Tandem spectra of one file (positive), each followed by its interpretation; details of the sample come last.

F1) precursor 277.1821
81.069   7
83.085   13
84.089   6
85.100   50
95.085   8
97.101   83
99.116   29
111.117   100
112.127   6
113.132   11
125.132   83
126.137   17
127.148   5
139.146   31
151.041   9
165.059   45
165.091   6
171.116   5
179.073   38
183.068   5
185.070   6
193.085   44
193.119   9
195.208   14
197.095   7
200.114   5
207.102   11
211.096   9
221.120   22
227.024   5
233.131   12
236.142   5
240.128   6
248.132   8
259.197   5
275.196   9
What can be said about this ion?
The ion is C14H29O3S+. Estimated probability 0.97. Observed at 4.5 min.
Annotated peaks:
221.120: C10H21O3S+ (C4H8 lost)
179.073: C7H15O3S+ (C7H14 lost)
165.059: C6H13O3S+
151.041: C5H11O3S+
127.148: C9H19+
125.132: C9H17+
113.132: C8H17+
111.117: C8H15+
99.116: C7H15+
97.101: C7H13+
95.085: C7H11+
85.100: C6H13+
83.085: C6H11+
81.069: C6H9+

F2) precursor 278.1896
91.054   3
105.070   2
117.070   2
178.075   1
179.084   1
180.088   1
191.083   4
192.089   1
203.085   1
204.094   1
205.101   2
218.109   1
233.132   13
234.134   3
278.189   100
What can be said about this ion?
The ion is C20H24N+. Class: Dibenzocycloheptenes. Estimated probability 1.00. Observed at 4.4 min.
Annotated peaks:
278.189: precursor
233.132: C18H17+ (C2H7N lost)
205.101: C16H13+ (C4H11N lost)
179.084: C14H11+ (C6H13N lost)
117.070: C9H9+
105.070: C8H9+
91.054: C7H7+

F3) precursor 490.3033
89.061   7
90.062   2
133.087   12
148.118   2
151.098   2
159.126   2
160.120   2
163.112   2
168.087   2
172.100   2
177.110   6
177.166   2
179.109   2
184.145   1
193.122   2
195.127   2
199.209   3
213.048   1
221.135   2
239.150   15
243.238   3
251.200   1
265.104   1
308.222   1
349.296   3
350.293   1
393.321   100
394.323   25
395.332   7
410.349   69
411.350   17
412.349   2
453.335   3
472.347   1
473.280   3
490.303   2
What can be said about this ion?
Likely formula C21H44O9S ([M+NH4]+, ion C21H48NO9S+). Class: Organic sulfuric acids and derivatives. Estimated probability 0.93. Observed at 5.6 min.
Structure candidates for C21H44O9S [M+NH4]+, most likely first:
CCCCCCCCCCCOCCOCCOCCOCCOCCOS(=O)(=O)O (in silico) (17%)
something else (83%)
Annotated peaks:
490.303: precursor
393.321: C21H45O6+ (H3NO3S lost)
239.150: C10H23O6+
133.087: C6H13O3+
89.061: C4H9O2+

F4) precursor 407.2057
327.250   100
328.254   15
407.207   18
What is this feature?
Likely formula C17H36O7S ([M+Na]+, ion C17H36NaO7S+). Class: Organic sulfuric acids and derivatives. Estimated probability 0.93. Observed at 5.4 min.
Structure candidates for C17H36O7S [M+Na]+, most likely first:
2-[2-(2-undecoxyethoxy)ethoxy]ethyl hydrogen sulfate, CCCCCCCCCCCOCCOCCOCCOS(=O)(=O)O (45%)
something else (55%)
Annotated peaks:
407.207: precursor
327.250: C17H36NaO4+ (SO3 lost)

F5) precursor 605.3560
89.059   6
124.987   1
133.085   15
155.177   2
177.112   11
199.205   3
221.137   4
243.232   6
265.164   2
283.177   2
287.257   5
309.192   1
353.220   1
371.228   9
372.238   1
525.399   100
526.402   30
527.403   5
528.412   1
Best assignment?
Likely formula C27H56O12S ([M+H]+, ion C27H57O12S+). Estimated probability 0.97. Observed at 5.6 min.
Structure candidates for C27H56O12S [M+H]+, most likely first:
CCCCCCCCCCCOCCOCCOCCOCCOCCOCCOCCOCCOS(=O)(=O)O (in silico) (22%)
something else (78%)
Annotated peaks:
525.399: C27H57O9+ (SO3 lost)
371.228: C16H35O9+
287.257: C17H35O3+
243.232: C15H31O2+
177.112: C8H17O4+
133.085: C6H13O3+
89.059: C4H9O2+

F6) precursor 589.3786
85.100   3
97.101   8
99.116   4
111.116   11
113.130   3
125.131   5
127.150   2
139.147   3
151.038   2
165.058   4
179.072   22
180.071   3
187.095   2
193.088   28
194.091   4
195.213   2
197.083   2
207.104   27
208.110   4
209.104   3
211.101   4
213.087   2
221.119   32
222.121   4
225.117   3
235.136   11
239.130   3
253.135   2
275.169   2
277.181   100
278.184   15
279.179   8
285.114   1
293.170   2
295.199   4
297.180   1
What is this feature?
The ion is C28H61O8S2+. Estimated probability 0.96. Observed at 4.5 min.
Annotated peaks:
235.136: C11H23O3S+
221.119: C10H21O3S+
207.104: C9H19O3S+
193.088: C8H17O3S+
179.072: C7H15O3S+
125.131: C9H17+
111.116: C8H15+
97.101: C7H13+

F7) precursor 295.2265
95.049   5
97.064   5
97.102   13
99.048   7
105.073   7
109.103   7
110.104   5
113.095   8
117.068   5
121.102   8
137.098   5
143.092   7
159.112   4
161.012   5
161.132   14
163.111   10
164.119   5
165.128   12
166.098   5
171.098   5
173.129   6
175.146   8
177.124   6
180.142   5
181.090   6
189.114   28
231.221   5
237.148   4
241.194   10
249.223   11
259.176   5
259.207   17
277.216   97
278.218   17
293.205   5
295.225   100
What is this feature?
The ion is C18H31O3+. Estimated probability 1.00. Observed at 4.1 min.
Annotated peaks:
295.225: precursor
277.216: C18H29O2+ (H2O lost)
259.207: C18H27O+ (2 H2O lost)
241.194: C18H25+ (3 H2O lost)
237.148: C14H21O3+ (C4H10 lost)
165.128: C11H17O+
163.111: C11H15O+
161.132: C12H17+
121.102: C9H13+
113.095: C7H13O+
97.102: C7H13+
97.064: C6H9O+
95.049: C6H7O+

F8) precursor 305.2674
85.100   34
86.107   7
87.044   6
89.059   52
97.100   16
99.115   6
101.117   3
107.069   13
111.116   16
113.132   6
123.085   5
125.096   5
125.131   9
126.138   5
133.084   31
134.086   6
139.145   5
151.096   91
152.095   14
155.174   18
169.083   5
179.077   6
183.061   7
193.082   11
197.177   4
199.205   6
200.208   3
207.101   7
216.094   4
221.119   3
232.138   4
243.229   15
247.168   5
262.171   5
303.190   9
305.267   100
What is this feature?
Likely formula C17H36O4 ([M+H]+, ion C17H37O4+). Class: Organooxygen compounds. Estimated probability 0.94. Observed at 5.4 min.
Structure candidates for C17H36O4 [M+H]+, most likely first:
2-[2-(2-undecoxyethoxy)ethoxy]ethanol, CCCCCCCCCCCOCCOCCOCCO (57%)
something else (43%)
Annotated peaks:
305.267: precursor
199.205: C13H27O+
151.096: C6H15O4+
125.096: C8H13O+
113.132: C8H17+
111.116: C8H15+
107.069: C4H11O3+
97.100: C7H13+
87.044: C4H7O2+
85.100: C6H13+

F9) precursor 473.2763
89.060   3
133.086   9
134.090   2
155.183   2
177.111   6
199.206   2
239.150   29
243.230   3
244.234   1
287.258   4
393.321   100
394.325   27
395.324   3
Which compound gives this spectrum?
Likely formula C21H44O9S ([M+H]+, ion C21H45O9S+). Class: Organic sulfuric acids and derivatives. Estimated probability 0.91. Observed at 5.5 min.
Structure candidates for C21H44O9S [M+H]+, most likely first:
CCCCCCCCCCCOCCOCCOCCOCCOCCOS(=O)(=O)O (in silico) (20%)
something else (80%)
Annotated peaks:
393.321: C21H45O6+ (SO3 lost)
287.258: C17H35O3+
239.150: C10H23O6+
177.111: C8H17O4+
133.086: C6H13O3+

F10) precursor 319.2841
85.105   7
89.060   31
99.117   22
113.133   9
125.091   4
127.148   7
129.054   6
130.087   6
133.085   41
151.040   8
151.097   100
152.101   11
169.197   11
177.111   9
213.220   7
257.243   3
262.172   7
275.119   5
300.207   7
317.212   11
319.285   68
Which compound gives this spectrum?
The ion is C18H39O4+. Class: Organooxygen compounds. Estimated probability 0.99. Observed at 5.7 min.
Annotated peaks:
319.285: precursor
213.220: C14H29O+
151.097: C6H15O4+
127.148: C9H19+
113.133: C8H17+
99.117: C7H15+

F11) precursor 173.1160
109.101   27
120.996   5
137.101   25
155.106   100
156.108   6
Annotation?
Likely formula C9H16O3 ([M+H]+, ion C9H17O3+). Estimated probability 0.93. Observed at 3.8 min.
Annotated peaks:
155.106: C9H15O2+ (H2O lost)
109.101: C8H13+ (CH2O2 + H2O lost)

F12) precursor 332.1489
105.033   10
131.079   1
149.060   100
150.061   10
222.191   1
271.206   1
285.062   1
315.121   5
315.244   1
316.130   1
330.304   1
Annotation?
The ion is C18H22NO5+. Estimated probability 0.98. Observed at 5.4 min.
Annotated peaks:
315.121: C18H19O5+ (NH3 lost)
149.060: C9H9O2+
105.033: C7H5O+

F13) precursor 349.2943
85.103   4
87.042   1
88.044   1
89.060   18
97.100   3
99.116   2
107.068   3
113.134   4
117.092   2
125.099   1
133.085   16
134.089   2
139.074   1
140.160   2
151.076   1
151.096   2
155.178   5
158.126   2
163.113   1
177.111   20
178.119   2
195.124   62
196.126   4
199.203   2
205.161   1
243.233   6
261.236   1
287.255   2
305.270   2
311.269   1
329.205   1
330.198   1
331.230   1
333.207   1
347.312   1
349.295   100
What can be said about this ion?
Likely formula C19H40O5 ([M+H]+, ion C19H41O5+). Class: Organooxygen compounds. Estimated probability 0.94. Observed at 5.5 min.
Structure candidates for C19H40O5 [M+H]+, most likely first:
2-[2-[2-(2-undecoxyethoxy)ethoxy]ethoxy]ethanol, CCCCCCCCCCCOCCOCCOCCOCCO (7%)
2-[2-[2-(2-undecan-2-yloxyethoxy)ethoxy]ethoxy]ethanol, CCCCCCCCCC(C)OCCOCCOCCOCCO (6%)
something else (87%)
Annotated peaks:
349.295: precursor
243.233: C15H31O2+
195.124: C8H19O5+
97.100: C7H13+

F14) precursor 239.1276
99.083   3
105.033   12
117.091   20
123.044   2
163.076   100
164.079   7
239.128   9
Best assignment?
Likely formula C13H18O4 ([M+H]+, ion C13H19O4+). Class: Benzene and substituted derivatives. Estimated probability 0.99. Observed at 4.1 min.
Structure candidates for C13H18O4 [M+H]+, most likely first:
1-(2-hydroxypropoxy)propan-2-yl benzoate, CC(O)COCC(C)OC(=O)c1ccccc1 (30%)
3-(3-hydroxypropoxy)propyl benzoate, O=C(OCCCOCCCO)c1ccccc1 (12%)
2-(2-hydroxypropoxy)propyl benzoate, CC(O)COC(C)COC(=O)c1ccccc1 (6%)
1-(1-hydroxypropan-2-yloxy)propan-2-yl benzoate, CC(CO)OCC(C)OC(=O)c1ccccc1 (6%)
2-(1-hydroxypropan-2-yloxy)propyl benzoate, CC(CO)OC(C)COC(=O)c1ccccc1 (3%)
something else (43%)
Annotated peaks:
239.128: precursor
163.076: C10H11O2+ (C3H8O2 lost)
117.091: C6H13O2+
105.033: C7H5O+

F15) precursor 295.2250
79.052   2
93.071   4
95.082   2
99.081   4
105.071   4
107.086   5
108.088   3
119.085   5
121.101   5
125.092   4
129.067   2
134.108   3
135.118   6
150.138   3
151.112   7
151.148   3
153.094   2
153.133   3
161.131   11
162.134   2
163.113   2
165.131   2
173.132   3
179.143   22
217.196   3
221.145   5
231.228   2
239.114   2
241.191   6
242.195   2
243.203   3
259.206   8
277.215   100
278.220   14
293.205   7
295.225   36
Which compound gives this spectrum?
Likely formula C18H30O3 ([M+H]+, ion C18H31O3+). Class: Fatty Acyls. Estimated probability 0.84. Observed at 6.1 min.
Annotated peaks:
295.225: precursor
277.215: C18H29O2+ (H2O lost)
259.206: C18H27O+ (2 H2O lost)
179.143: C12H19O+
151.112: C10H15O+
121.101: C9H13+
119.085: C9H11+
107.086: C8H11+
105.071: C8H9+

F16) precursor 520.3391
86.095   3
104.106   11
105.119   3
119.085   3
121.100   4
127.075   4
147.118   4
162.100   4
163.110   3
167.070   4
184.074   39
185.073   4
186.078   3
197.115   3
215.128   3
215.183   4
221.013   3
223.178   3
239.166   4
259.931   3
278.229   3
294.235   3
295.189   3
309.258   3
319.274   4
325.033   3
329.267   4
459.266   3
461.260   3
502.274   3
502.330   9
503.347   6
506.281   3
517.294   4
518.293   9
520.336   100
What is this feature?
Lipid: LPC 18:2 (C26H50NO7P, [M+H]+). Observed at 5.7 min.
Annotated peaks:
520.336: precursor
502.330: C26H49NO6P+ (H2O lost)
329.267: C19H37O4+
309.258: C23H33+
295.189: C17H27O4+
215.128: C11H19O4+
197.115: C11H17O3+
167.070: C9H11O3+
163.110: C11H15O+
127.075: C7H11O2+
121.100: C9H13+
119.085: C9H11+
104.106: C5H14NO+
86.095: C5H12N+

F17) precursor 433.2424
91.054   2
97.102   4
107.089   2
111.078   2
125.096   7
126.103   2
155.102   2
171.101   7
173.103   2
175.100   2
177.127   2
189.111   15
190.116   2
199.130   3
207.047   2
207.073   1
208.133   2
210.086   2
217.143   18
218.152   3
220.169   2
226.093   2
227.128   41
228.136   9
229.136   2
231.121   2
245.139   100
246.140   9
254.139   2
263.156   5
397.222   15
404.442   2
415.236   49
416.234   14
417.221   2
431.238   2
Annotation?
Ion formula probably C21H37O9+. Observed at 4.3 min.
Annotated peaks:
397.222: C21H33O7+ (2 H2O lost)
245.139: C12H21O5+
227.128: C12H19O4+
217.143: C11H21O4+
189.111: C9H17O4+
171.101: C9H15O3+
125.096: C8H13O+

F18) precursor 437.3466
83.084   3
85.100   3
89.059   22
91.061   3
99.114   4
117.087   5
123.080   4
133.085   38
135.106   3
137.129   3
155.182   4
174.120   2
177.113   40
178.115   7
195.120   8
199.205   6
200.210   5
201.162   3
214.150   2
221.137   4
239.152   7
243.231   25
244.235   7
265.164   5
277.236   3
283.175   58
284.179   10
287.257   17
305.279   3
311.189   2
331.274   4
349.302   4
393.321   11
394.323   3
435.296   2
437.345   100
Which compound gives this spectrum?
Likely formula C23H48O7 ([M+H]+, ion C23H49O7+). Class: Organooxygen compounds. Estimated probability 0.92. Observed at 5.6 min.
Structure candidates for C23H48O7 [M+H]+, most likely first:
CCCCCCCCCCCOCCOCCOCCOCCOCCOCCO (40%)
something else (60%)
Annotated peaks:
437.345: precursor
393.321: C21H45O6+ (C2H4O lost)
287.257: C17H35O3+
283.175: C12H27O7+
277.236: C15H33O4+
265.164: C12H25O6+
243.231: C15H31O2+
221.137: C10H21O5+
201.162: C15H21+
199.205: C13H27O+
177.113: C8H17O4+
133.085: C6H13O3+
123.080: C8H11O+
89.059: C4H9O2+
85.100: C6H13+

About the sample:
Organism or sample type: Homo sapiens
Instrument: maXis
Preparation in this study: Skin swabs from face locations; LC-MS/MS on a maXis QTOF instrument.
Treatment: Colgate facial cleanser
Material: facial skin swab
Time: day 1, 24 hours after first use
Dataset: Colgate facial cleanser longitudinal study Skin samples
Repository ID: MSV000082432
